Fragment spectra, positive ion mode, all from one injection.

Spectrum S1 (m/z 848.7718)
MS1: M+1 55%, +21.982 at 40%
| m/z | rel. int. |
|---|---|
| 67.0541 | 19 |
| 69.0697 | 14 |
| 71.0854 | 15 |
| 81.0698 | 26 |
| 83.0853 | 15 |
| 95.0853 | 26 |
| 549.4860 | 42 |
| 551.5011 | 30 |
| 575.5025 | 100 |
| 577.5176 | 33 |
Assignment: Level 3: TG 50:2 | C53H98O6 | [M+NH4]+. It comes off at 648 s. CE 32.
Peak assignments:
  m/z 67.0541 C5H7+
  m/z 69.0697 C5H9+
  m/z 71.0854 C5H11+
  m/z 81.0698 C6H9+
  m/z 83.0853 C6H11+
  m/z 95.0853 C7H11+
  m/z 549.4860 C35H65O4+
  m/z 551.5011 C35H67O4+
  m/z 575.5025 C37H67O4+
  m/z 577.5176 C37H69O4+

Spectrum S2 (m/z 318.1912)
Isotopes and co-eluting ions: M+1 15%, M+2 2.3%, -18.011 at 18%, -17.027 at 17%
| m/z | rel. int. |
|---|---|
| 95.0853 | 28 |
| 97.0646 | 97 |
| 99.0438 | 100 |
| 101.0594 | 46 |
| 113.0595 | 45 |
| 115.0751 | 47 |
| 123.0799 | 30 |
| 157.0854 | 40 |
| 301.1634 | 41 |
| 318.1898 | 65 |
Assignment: The ion is C15H28NO6+. (p = 0.98). It comes off at 648 s. CE 32.
Peak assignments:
  m/z 95.0853 C7H11+
  m/z 97.0646 C6H9O+
  m/z 99.0438 C5H7O2+
  m/z 101.0594 C5H9O2+
  m/z 113.0595 C6H9O2+
  m/z 115.0751 C6H11O2+
  m/z 157.0854 C8H13O3+
  m/z 301.1634 C15H25O6+ loss of NH3
  m/z 318.1898 C15H28NO6+ precursor

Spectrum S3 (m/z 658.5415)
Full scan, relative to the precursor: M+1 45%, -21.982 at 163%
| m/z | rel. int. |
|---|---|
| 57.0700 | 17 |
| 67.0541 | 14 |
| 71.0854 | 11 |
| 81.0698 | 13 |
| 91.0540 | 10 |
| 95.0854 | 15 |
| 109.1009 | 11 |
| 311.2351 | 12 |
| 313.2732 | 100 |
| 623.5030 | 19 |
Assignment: C41H72NO5+; most likely C41H68O5 as [M+NH4]+. No structure assigned. Likely class: Glycerolipids. (p = 0.99). It comes off at 649 s. CE 32.
Peak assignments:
  m/z 57.0700 C4H9+
  m/z 67.0541 C5H7+
  m/z 71.0854 C5H11+
  m/z 81.0698 C6H9+
  m/z 91.0540 C7H7+
  m/z 95.0854 C7H11+
  m/z 109.1009 C8H13+
  m/z 311.2351 C22H31O+
  m/z 313.2732 C19H37O3+
  m/z 623.5030 C41H67O4+ loss of H2O + NH3

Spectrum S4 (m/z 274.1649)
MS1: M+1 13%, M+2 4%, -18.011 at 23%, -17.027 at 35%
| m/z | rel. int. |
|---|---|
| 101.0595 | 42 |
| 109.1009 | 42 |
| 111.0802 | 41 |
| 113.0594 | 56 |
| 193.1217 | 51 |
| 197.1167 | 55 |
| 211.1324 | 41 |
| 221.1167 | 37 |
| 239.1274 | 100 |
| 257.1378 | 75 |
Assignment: The ion is C13H24NO5+. (p = 1.00). It comes off at 649 s. CE 32.
Peak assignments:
  m/z 101.0595 C5H9O2+
  m/z 109.1009 C8H13+
  m/z 111.0802 C7H11O+
  m/z 113.0594 C6H9O2+
  m/z 193.1217 C12H17O2+ loss of CH7NO3
  m/z 197.1167 C11H17O3+ loss of C2H7NO2
  m/z 211.1324 C12H19O3+ loss of CH5NO2
  m/z 221.1167 C13H17O3+ loss of 2 H2O + NH3
  m/z 239.1274 C13H19O4+ loss of H2O + NH3
  m/z 257.1378 C13H21O5+ loss of NH3

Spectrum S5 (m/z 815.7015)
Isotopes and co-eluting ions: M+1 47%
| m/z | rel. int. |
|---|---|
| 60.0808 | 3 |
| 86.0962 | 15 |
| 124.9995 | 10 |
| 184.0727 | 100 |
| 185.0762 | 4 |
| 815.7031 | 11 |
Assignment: sphingomyelin; SM 42:1;O2; C47H95N2O6P; [M+H]+. It comes off at 649 s. CE 32.
Peak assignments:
  m/z 86.0962 C5H12N+
  m/z 124.9995 C2H6O4P+
  m/z 184.0727 C5H15NO4P+
  m/z 815.7031 C47H96N2O6P+ precursor

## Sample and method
Source: Mus musculus
Acquired on: Thermo Q Exactive HF hybrid Orbitrap
Material: liver
Medium: standard chow diet
Study: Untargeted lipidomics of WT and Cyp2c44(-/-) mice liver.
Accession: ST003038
